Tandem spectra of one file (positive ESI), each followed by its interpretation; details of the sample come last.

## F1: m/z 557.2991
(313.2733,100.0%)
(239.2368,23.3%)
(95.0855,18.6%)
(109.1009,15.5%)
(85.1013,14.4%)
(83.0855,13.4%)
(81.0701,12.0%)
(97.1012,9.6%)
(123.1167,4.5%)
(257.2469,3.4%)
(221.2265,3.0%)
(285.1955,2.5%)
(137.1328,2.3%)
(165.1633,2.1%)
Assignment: Ion C25H49O11S+, likely [M+H]+ of C25H48O11S; structure open. Class: Glycerolipids. Confidence 0.95. tR 16.5 min.
Peak formulas, by exact mass: m/z 81.0701 C6H9+ | m/z 83.0855 C6H11+ | m/z 85.1013 C6H13+ | m/z 95.0855 C7H11+ | m/z 97.1012 C7H13+ | m/z 109.1009 C8H13+ | m/z 123.1167 C9H15+ | m/z 239.2368 C16H31O+ | m/z 313.2733 C19H37O3+

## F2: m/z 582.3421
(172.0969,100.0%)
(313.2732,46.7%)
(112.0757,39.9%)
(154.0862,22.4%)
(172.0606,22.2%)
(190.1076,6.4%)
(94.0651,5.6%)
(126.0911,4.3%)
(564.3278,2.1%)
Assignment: The ion is C27H53NO10P+. Class: Glycerophospholipids. Confidence 0.96. tR 16.5 min.
Peak formulas, by exact mass: m/z 94.0651 C6H8N+ | m/z 112.0757 C6H10NO+ | m/z 126.0911 C7H12NO+ | m/z 154.0862 C8H12NO2+ | m/z 172.0606 C7H10NO4+ | m/z 172.0969 C8H14NO3+ | m/z 190.1076 C8H16NO4+ | m/z 313.2732 C19H37O3+

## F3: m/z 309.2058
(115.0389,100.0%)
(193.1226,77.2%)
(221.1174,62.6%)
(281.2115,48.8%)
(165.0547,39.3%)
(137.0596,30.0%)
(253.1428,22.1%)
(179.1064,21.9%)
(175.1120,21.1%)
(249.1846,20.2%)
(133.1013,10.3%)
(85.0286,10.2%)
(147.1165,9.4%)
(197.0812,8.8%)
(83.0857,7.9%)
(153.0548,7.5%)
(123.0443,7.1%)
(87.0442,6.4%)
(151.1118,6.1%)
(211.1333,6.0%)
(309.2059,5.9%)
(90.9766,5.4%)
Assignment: The ion is C18H29O4+. Confidence 1.00. tR 16.6 min.
Peak formulas, by exact mass: m/z 83.0857 C6H11+ | m/z 85.0286 C4H5O2+ | m/z 87.0442 C4H7O2+ | m/z 115.0389 C5H7O3+ (C13H22O lost) | m/z 123.0443 C7H7O2+ (C11H22O2 lost) | m/z 133.1013 C10H13+ (C8H16O4 lost) | m/z 137.0596 C8H9O2+ (C10H20O2 lost) | m/z 147.1165 C11H15+ (C7H14O4 lost) | m/z 151.1118 C10H15O+ (C8H14O3 lost) | m/z 153.0548 C8H9O3+ (C10H20O lost) | m/z 165.0547 C9H9O3+ (C9H20O lost) | m/z 175.1120 C12H15O+ (C6H14O3 lost) | m/z 179.1064 C11H15O2+ (C7H14O2 lost) | m/z 193.1226 C12H17O2+ (C6H12O2 lost) | m/z 197.0812 C10H13O4+ (C8H16 lost) | m/z 211.1333 C12H19O3+ (C6H10O lost) | m/z 221.1174 C13H17O3+ (C5H12O lost) | m/z 249.1846 C16H25O2+ (C2H4O2 lost) | m/z 253.1428 C14H21O4+ (C4H8 lost) | m/z 281.2115 C17H29O3+ (CO lost) | m/z 309.2059 precursor

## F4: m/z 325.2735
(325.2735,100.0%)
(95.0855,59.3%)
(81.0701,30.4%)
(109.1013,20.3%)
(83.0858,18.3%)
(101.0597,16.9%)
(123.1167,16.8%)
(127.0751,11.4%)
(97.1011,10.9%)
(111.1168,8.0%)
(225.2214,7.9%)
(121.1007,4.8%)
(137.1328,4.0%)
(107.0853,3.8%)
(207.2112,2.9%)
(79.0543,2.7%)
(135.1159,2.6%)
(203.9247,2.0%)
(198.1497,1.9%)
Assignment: Level 3: related to FA 20:2, with +O (+15.9949 Da). (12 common, 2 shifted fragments) That gives C20H36O3 ([M+H]+). The formula is firmer than the structure. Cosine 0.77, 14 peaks. tR 16.6 min.
Peak formulas, by exact mass: m/z 79.0543 C6H7+ | m/z 81.0701 C6H9+ | m/z 83.0858 C6H11+ | m/z 95.0855 C7H11+ | m/z 97.1011 C7H13+ | m/z 101.0597 C5H9O2+ | m/z 107.0853 C8H11+ | m/z 109.1013 C8H13+ | m/z 111.1168 C8H15+ | m/z 121.1007 C9H13+ | m/z 123.1167 C9H15+ | m/z 127.0751 C7H11O2+ (C13H26O lost) | m/z 135.1159 C10H15+ (C10H22O3 lost) | m/z 137.1328 C10H17+ (C10H20O3 lost) | m/z 325.2735 precursor

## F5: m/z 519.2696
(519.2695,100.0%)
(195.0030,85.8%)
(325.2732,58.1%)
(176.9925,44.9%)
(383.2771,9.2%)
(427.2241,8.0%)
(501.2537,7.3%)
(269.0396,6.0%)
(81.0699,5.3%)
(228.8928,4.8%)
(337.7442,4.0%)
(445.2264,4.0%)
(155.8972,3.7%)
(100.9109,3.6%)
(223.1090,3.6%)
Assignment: Ion C23H45NaO9P+, likely [M+Na]+ of C23H45O9P; structure open. Class: Glycerophospholipids. Confidence 0.98. tR 16.6 min.
Peak formulas, by exact mass: m/z 81.0699 C6H9+ | m/z 176.9925 C3H7NaO5P+ | m/z 195.0030 C3H9NaO6P+ | m/z 383.2771 C20H40NaO5+ (C3H5O4P lost) | m/z 519.2695 precursor

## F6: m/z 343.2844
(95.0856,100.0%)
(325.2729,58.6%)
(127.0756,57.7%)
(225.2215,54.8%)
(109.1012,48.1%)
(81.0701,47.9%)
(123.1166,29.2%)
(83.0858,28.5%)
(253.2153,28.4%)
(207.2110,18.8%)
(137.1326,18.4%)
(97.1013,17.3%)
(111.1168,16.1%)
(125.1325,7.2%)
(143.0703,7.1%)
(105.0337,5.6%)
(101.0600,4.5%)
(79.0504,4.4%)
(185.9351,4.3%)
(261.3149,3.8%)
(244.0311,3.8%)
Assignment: Ion C20H39O4+, likely [M+H]+ of C20H38O4; structure open. Confidence 0.75. tR 16.6 min.
Peak formulas, by exact mass: m/z 81.0701 C6H9+ | m/z 83.0858 C6H11+ | m/z 95.0856 C7H11+ | m/z 97.1013 C7H13+ | m/z 101.0600 C5H9O2+ | m/z 105.0337 C7H5O+ | m/z 109.1012 C8H13+ | m/z 111.1168 C8H15+ | m/z 123.1166 C9H15+ | m/z 125.1325 C9H17+ | m/z 127.0756 C7H11O2+ | m/z 137.1326 C10H17+ | m/z 143.0703 C7H11O3+ | m/z 207.2110 C15H27+ (C5H12O4 lost) | m/z 225.2215 C15H29O+ (C5H10O3 lost) | m/z 253.2153 C16H29O2+ (C4H10O2 lost) | m/z 325.2729 C20H37O3+ (H2O lost)

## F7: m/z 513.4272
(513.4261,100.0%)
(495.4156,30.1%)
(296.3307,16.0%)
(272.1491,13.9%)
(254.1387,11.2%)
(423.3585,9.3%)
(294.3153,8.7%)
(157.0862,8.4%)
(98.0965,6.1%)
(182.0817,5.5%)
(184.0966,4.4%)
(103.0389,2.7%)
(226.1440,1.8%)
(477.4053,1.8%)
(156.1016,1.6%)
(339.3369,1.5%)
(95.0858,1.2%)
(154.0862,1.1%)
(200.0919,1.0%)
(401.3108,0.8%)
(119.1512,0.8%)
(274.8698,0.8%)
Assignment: Ion C29H57N2O5+, likely [M+H]+ of C29H56N2O5; structure open. Confidence 0.87. tR 16.7 min.
Peak formulas, by exact mass: m/z 98.0965 C6H12N+ | m/z 103.0389 C4H7O3+ | m/z 156.1016 C8H14NO2+ | m/z 157.0862 C8H13O3+ | m/z 182.0817 C9H12NO3+ | m/z 184.0966 C9H14NO3+ | m/z 226.1440 C12H20NO3+ | m/z 254.1387 C13H20NO4+ | m/z 272.1491 C13H22NO5+ | m/z 294.3153 C20H40N+ | m/z 296.3307 C20H42N+ | m/z 339.3369 C21H43N2O+ (C8H14O4 lost) | m/z 423.3585 C25H47N2O3+ (C4H10O2 lost) | m/z 477.4053 C29H53N2O3+ (2 H2O lost) | m/z 495.4156 C29H55N2O4+ (H2O lost) | m/z 513.4261 precursor

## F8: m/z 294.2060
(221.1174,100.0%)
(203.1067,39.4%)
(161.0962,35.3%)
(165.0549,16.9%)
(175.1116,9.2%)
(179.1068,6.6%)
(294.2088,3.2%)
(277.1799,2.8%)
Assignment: The ion is C17H28NO3+. Class: Benzene and substituted derivatives. Confidence 1.00. tR 16.7 min.
Peak formulas, by exact mass: m/z 161.0962 C11H13O+ (C6H15NO2 lost) | m/z 165.0549 C9H9O3+ (C8H19N lost) | m/z 175.1116 C12H15O+ (C5H13NO2 lost) | m/z 179.1068 C11H15O2+ (C6H13NO lost) | m/z 221.1174 C13H17O3+ (C4H11N lost) | m/z 294.2088 precursor

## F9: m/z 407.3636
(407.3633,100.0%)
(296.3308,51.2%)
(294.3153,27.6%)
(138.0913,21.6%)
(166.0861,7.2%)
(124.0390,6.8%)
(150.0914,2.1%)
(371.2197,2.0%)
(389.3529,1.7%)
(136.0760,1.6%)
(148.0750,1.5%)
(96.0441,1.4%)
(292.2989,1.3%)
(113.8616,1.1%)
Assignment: Ion C25H47N2O2+, likely [M+H]+ of C25H46N2O2; structure open. Confidence 0.85. tR 16.8 min.
Peak formulas, by exact mass: m/z 124.0390 C6H6NO2+ | m/z 138.0913 C8H12NO+ | m/z 150.0914 C9H12NO+ | m/z 166.0861 C9H12NO2+ | m/z 294.3153 C20H40N+ (C5H7NO2 lost) | m/z 296.3308 C20H42N+ (C5H5NO2 lost) | m/z 407.3633 precursor
Structure candidates for C25H46N2O2 [M+H]+, most likely first: CCCCCCCCCCCCCCCCNCCCCNc1c(C)c(=O)c1=O (in silico) 0.13 | something else 0.87

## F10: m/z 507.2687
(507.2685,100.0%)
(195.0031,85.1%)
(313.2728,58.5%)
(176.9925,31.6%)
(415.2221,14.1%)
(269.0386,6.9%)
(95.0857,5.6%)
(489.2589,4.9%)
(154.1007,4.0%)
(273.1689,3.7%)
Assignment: [M+Na]+ of LPG 16:0, C22H45O9P. Confidence 0.92. tR 16.8 min.
Peak formulas, by exact mass: m/z 95.0857 C7H11+ | m/z 176.9925 C3H7NaO5P+ | m/z 195.0031 C3H9NaO6P+ | m/z 273.1689 C14H25O5+ | m/z 313.2728 C19H37O3+ (C3H8NaO6P lost) | m/z 415.2221 C19H37NaO6P+ (C3H8O3 lost) | m/z 489.2589 C22H43NaO8P+ (H2O lost) | m/z 507.2685 precursor

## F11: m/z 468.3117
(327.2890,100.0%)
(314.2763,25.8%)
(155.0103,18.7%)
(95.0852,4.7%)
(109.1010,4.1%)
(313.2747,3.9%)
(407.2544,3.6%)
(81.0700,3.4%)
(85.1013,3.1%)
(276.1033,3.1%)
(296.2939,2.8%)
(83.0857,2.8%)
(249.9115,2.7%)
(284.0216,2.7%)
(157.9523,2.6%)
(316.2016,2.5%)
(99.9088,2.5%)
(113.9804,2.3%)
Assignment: Level 3: C22H46NO7P | [M+H]+ | LPE 17:0 or isomer. Compound class: lysophosphatidylethanolamine. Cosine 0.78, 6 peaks. tR 16.8 min.
Peak formulas, by exact mass: m/z 95.0852 C7H11+ | m/z 109.1010 C8H13+ | m/z 155.0103 C3H8O5P+ | m/z 296.2939 C19H38NO+ (C3H9O6P lost) | m/z 327.2890 C20H39O3+ (C2H8NO4P lost) | m/z 407.2544 C20H40O6P+ (C2H7NO lost)

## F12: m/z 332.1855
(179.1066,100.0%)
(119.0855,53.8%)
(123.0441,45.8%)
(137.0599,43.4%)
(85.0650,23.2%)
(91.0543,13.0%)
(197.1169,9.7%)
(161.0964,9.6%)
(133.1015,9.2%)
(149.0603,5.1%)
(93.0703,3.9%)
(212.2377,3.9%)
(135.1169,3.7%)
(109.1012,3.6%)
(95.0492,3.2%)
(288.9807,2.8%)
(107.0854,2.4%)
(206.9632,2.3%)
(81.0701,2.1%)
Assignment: The ion is C19H26NO4+. Confidence 0.99. tR 16.9 min.
Peak formulas, by exact mass: m/z 85.0650 C5H9O+ | m/z 91.0543 C7H7+ | m/z 119.0855 C9H11+ | m/z 123.0441 C7H7O2+ | m/z 133.1015 C10H13+ (C9H13NO4 lost) | m/z 137.0599 C8H9O2+ (C11H17NO2 lost) | m/z 149.0603 C9H9O2+ (C10H17NO2 lost) | m/z 161.0964 C11H13O+ (C8H13NO3 lost) | m/z 179.1066 C11H15O2+ (C8H11NO2 lost) | m/z 197.1169 C11H17O3+ (C8H9NO lost)

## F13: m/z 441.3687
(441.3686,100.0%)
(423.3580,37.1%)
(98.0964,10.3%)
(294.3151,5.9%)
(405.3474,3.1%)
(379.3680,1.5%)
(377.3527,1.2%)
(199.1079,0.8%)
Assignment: Ion C25H49N2O4+, likely [M+H]+ of C25H48N2O4; structure open. Confidence 0.77. tR 16.9 min.
Peak formulas, by exact mass: m/z 98.0964 C6H12N+ | m/z 294.3151 C20H40N+ (C5H9NO4 lost) | m/z 405.3474 C25H45N2O2+ (2 H2O lost) | m/z 423.3580 C25H47N2O3+ (H2O lost) | m/z 441.3686 precursor
Structure candidates for C25H48N2O4 [M+H]+, most likely first: CCCCCCC(O)CC=CCCCCCCCC(=O)NCCC[N+](C)(C)CC(=O)[O-] 0.12 | CCNC1CCC(CCCCCCCCCC2CCC(O)C(C)N2)CC1(O)CC(=O)O (in silico) 0.11 | something else 0.77

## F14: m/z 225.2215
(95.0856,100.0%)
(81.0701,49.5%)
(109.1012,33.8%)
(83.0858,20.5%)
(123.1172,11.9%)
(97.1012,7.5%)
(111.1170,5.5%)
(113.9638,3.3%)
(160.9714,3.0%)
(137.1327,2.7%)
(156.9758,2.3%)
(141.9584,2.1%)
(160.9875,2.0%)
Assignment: The ion is C15H29O+. Confidence 1.00. tR 16.9 min.
Peak formulas, by exact mass: m/z 81.0701 C6H9+ (C9H20O lost) | m/z 83.0858 C6H11+ (C9H18O lost) | m/z 95.0856 C7H11+ (C8H18O lost) | m/z 97.1012 C7H13+ (C8H16O lost) | m/z 109.1012 C8H13+ (C7H16O lost) | m/z 111.1170 C8H15+ (C7H14O lost) | m/z 123.1172 C9H15+ (C6H14O lost)

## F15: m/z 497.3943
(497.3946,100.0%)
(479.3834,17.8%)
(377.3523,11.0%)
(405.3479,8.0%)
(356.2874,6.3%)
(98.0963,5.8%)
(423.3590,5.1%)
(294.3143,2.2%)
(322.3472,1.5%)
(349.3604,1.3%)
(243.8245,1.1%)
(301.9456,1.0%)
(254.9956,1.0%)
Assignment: C28H53N2O5+ fits the precursor and fragments; [M+H]+ of C28H52N2O5. Structure not assigned. tR 17.0 min.
Peak formulas, by exact mass: m/z 98.0963 C6H12N+ | m/z 294.3143 C20H40N+ | m/z 322.3472 C22H44N+ (C6H9NO5 lost) | m/z 377.3523 C24H45N2O+ (C4H8O4 lost) | m/z 405.3479 C25H45N2O2+ (C3H8O3 lost) | m/z 423.3590 C25H47N2O3+ (C3H6O2 lost) | m/z 479.3834 C28H51N2O4+ (H2O lost) | m/z 497.3946 precursor

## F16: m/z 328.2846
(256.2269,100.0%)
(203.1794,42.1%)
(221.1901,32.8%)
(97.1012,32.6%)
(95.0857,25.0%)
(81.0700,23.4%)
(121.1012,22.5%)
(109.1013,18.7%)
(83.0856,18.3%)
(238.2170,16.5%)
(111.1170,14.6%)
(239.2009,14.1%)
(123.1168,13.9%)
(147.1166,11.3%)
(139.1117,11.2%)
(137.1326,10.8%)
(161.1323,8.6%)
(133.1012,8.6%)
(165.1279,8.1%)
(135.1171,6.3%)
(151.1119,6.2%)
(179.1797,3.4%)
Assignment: The ion is C19H38NO3+. Confidence 0.97. tR 17.0 min.
Peak formulas, by exact mass: m/z 81.0700 C6H9+ | m/z 83.0856 C6H11+ | m/z 95.0857 C7H11+ | m/z 97.1012 C7H13+ | m/z 109.1013 C8H13+ | m/z 111.1170 C8H15+ | m/z 121.1012 C9H13+ | m/z 123.1168 C9H15+ | m/z 133.1012 C10H13+ (C9H25NO3 lost) | m/z 135.1171 C10H15+ (C9H23NO3 lost) | m/z 137.1326 C10H17+ (C9H21NO3 lost) | m/z 139.1117 C9H15O+ (C10H23NO2 lost) | m/z 147.1166 C11H15+ (C8H23NO3 lost) | m/z 151.1119 C10H15O+ (C9H23NO2 lost) | m/z 161.1323 C12H17+ (C7H21NO3 lost) | m/z 165.1279 C11H17O+ (C8H21NO2 lost) | m/z 238.2170 C15H28NO+ (C4H10O2 lost) | m/z 239.2009 C15H27O2+ (C4H11NO lost) | m/z 256.2269 C15H30NO2+ (C4H8O lost)

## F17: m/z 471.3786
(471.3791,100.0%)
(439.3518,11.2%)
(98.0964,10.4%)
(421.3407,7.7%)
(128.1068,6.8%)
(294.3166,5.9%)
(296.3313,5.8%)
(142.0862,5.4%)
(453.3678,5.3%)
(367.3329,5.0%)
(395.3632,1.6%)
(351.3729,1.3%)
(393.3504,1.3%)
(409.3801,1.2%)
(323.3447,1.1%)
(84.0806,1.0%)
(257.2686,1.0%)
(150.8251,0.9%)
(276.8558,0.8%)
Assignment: Level 4: C26H50N2O5 | [M+H]+. tR 17.0 min.
Peak formulas, by exact mass: m/z 84.0806 C5H10N+ | m/z 98.0964 C6H12N+ | m/z 128.1068 C7H14NO+ | m/z 142.0862 C7H12NO2+ | m/z 294.3166 C20H40N+ (C6H11NO5 lost) | m/z 296.3313 C20H42N+ (C6H9NO5 lost) | m/z 351.3729 C23H47N2+ (C3H4O5 lost) | m/z 367.3329 C22H43N2O2+ (C4H8O3 lost) | m/z 395.3632 C24H47N2O2+ (C2H4O3 lost) | m/z 409.3801 C25H49N2O2+ (CH2O3 lost) | m/z 421.3407 C25H45N2O3+ (CH6O2 lost) | m/z 439.3518 C25H47N2O4+ (CH4O lost) | m/z 453.3678 C26H49N2O4+ (H2O lost) | m/z 471.3791 precursor

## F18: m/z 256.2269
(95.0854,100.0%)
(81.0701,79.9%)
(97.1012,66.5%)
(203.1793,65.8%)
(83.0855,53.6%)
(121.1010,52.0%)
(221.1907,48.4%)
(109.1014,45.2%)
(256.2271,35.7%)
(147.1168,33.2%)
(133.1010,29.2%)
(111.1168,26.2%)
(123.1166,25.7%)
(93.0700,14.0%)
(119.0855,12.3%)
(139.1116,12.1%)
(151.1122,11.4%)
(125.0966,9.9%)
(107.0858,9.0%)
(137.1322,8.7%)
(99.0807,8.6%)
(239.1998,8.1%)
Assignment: The ion is C15H30NO2+. Confidence 0.99. tR 17.0 min.
Peak formulas, by exact mass: m/z 81.0701 C6H9+ (C9H21NO2 lost) | m/z 83.0855 C6H11+ (C9H19NO2 lost) | m/z 93.0700 C7H9+ (C8H21NO2 lost) | m/z 95.0854 C7H11+ (C8H19NO2 lost) | m/z 97.1012 C7H13+ (C8H17NO2 lost) | m/z 99.0807 C6H11O+ (C9H19NO lost) | m/z 107.0858 C8H11+ (C7H19NO2 lost) | m/z 109.1014 C8H13+ (C7H17NO2 lost) | m/z 111.1168 C8H15+ (C7H15NO2 lost) | m/z 119.0855 C9H11+ (C6H19NO2 lost) | m/z 121.1010 C9H13+ (C6H17NO2 lost) | m/z 123.1166 C9H15+ (C6H15NO2 lost) | m/z 125.0966 C8H13O+ (C7H17NO lost) | m/z 133.1010 C10H13+ (C5H17NO2 lost) | m/z 137.1322 C10H17+ (C5H13NO2 lost) | m/z 139.1116 C9H15O+ (C6H15NO lost) | m/z 203.1793 C15H23+ (2 H2O + NH3 lost) | m/z 221.1907 C15H25O+ (H2O + NH3 lost) | m/z 239.1998 C15H27O2+ (NH3 lost) | m/z 256.2271 precursor

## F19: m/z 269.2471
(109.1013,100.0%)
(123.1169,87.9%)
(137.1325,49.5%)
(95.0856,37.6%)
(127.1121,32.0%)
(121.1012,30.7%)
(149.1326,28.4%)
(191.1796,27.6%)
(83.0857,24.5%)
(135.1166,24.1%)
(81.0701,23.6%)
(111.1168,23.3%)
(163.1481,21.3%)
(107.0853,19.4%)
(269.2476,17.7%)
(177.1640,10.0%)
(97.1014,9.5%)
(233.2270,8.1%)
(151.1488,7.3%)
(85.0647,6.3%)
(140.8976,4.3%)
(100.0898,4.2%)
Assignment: Ion C17H33O2+, likely [M+H]+ of C17H32O2; structure open. Confidence 0.83. tR 17.1 min.
Peak formulas, by exact mass: m/z 81.0701 C6H9+ (C11H24O2 lost) | m/z 83.0857 C6H11+ (C11H22O2 lost) | m/z 85.0647 C5H9O+ (C12H24O lost) | m/z 95.0856 C7H11+ (C10H22O2 lost) | m/z 97.1014 C7H13+ (C10H20O2 lost) | m/z 107.0853 C8H11+ (C9H22O2 lost) | m/z 109.1013 C8H13+ (C9H20O2 lost) | m/z 111.1168 C8H15+ (C9H18O2 lost) | m/z 121.1012 C9H13+ (C8H20O2 lost) | m/z 123.1169 C9H15+ (C8H18O2 lost) | m/z 127.1121 C8H15O+ (C9H18O lost) | m/z 135.1166 C10H15+ (C7H18O2 lost) | m/z 137.1325 C10H17+ (C7H16O2 lost) | m/z 151.1488 C11H19+ (C6H14O2 lost) | m/z 191.1796 C14H23+ (C3H10O2 lost) | m/z 233.2270 C17H29+ (2 H2O lost) | m/z 269.2476 precursor

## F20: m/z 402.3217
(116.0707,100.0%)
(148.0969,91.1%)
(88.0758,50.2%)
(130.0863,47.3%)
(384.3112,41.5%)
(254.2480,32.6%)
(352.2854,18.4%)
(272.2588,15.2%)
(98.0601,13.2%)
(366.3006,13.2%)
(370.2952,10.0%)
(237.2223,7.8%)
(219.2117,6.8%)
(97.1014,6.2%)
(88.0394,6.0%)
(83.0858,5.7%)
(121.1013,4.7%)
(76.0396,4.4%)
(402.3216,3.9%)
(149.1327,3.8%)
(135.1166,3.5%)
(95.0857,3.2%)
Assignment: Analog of 3-hydroxyhexadecanoyl L-2-aminoadipic acid (CCCCCCCCCCCCCC(O)CC(=O)NC(CCCC(=O)O)C(=O)O); mass difference -13.9793, +H2 -O. (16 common, 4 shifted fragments) Ion C22H44NO5+, neutral C22H43NO5. The scaffold is a hypothesis. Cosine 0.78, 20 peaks. tR 17.1 min.
Peak formulas, by exact mass: m/z 83.0858 C6H11+ | m/z 95.0857 C7H11+ | m/z 97.1014 C7H13+ | m/z 98.0601 C5H8NO+ | m/z 116.0707 C5H10NO2+ | m/z 121.1013 C9H13+ | m/z 130.0863 C6H12NO2+ | m/z 135.1166 C10H15+ | m/z 148.0969 C6H14NO3+ | m/z 149.1327 C11H17+ | m/z 219.2117 C16H27+ (C6H17NO5 lost) | m/z 237.2223 C16H29O+ (C6H15NO4 lost) | m/z 254.2480 C16H32NO+ (C6H12O4 lost) | m/z 352.2854 C21H38NO3+ (CH6O2 lost) | m/z 366.3006 C22H40NO3+ (2 H2O lost) | m/z 370.2952 C21H40NO4+ (CH4O lost) | m/z 384.3112 C22H42NO4+ (H2O lost) | m/z 402.3216 precursor

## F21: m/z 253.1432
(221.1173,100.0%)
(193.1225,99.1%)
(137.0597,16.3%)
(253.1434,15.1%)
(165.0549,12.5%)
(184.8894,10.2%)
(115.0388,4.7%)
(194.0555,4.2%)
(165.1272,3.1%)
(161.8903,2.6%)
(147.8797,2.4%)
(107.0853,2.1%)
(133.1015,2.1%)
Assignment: Ion C14H21O4+, likely [M+H]+ of C14H20O4; structure open. Confidence 0.97. tR 17.2 min.
Peak formulas, by exact mass: m/z 115.0388 C5H7O3+ (C9H14O lost) | m/z 137.0597 C8H9O2+ (C6H12O2 lost) | m/z 165.0549 C9H9O3+ (C5H12O lost) | m/z 193.1225 C12H17O2+ (C2H4O2 lost) | m/z 221.1173 C13H17O3+ (CH4O lost) | m/z 253.1434 precursor
Structure candidates for C14H20O4 [M+H]+, most likely first: COC(=O)CCC(=O)C1=C(C)C(=O)CCC1(C)C (in silico) 0.09 | COC(=O)C1(C)CC2C(=O)CC1(C)C(=O)C2(C)C 0.07 | something else 0.84

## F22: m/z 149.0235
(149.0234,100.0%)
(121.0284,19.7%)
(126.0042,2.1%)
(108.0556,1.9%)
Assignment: The ion is C8H5O3+. Confidence 0.99. tR 17.2 min.
Peak formulas, by exact mass: m/z 121.0284 C7H5O2+ (CO lost) | m/z 149.0234 precursor

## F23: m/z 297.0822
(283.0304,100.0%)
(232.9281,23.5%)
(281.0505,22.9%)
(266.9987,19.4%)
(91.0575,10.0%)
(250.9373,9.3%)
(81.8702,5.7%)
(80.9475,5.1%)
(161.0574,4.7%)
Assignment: No annotation. tR 17.3 min.

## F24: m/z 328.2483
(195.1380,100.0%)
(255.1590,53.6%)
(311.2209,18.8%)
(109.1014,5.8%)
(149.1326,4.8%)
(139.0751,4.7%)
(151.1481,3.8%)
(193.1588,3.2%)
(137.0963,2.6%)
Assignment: The ion is C18H34NO4+. Confidence 0.99. tR 17.3 min.
Peak formulas, by exact mass: m/z 109.1014 C8H13+ | m/z 139.0751 C8H11O2+ (C10H23NO2 lost) | m/z 149.1326 C11H17+ (C7H17NO4 lost) | m/z 195.1380 C12H19O2+ (C6H15NO2 lost) | m/z 255.1590 C14H23O4+ (C4H11N lost) | m/z 311.2209 C18H31O4+ (NH3 lost)

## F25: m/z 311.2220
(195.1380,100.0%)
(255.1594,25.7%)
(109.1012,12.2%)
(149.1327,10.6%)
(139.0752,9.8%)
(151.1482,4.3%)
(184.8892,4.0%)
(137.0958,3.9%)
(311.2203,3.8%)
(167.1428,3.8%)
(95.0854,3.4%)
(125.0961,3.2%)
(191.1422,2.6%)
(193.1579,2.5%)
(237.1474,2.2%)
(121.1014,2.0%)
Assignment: The ion is C18H31O4+. Confidence 0.98. Co-elutes with F24, which gives this ion as a fragment: possibly formed in the source. tR 17.3 min.
Peak formulas, by exact mass: m/z 109.1012 C8H13+ | m/z 139.0752 C8H11O2+ (C10H20O2 lost) | m/z 149.1327 C11H17+ (C7H14O4 lost) | m/z 151.1482 C11H19+ (C7H12O4 lost) | m/z 195.1380 C12H19O2+ (C6H12O2 lost) | m/z 255.1594 C14H23O4+ (C4H8 lost) | m/z 311.2203 precursor

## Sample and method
Species: Serratia plymuthica
Instrument: Q-Exactive
Preparation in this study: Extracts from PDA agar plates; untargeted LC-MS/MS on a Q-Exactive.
Medium: PDA agar
Treatment: monoculture
Dataset: Fusarium - Serratia Interaction
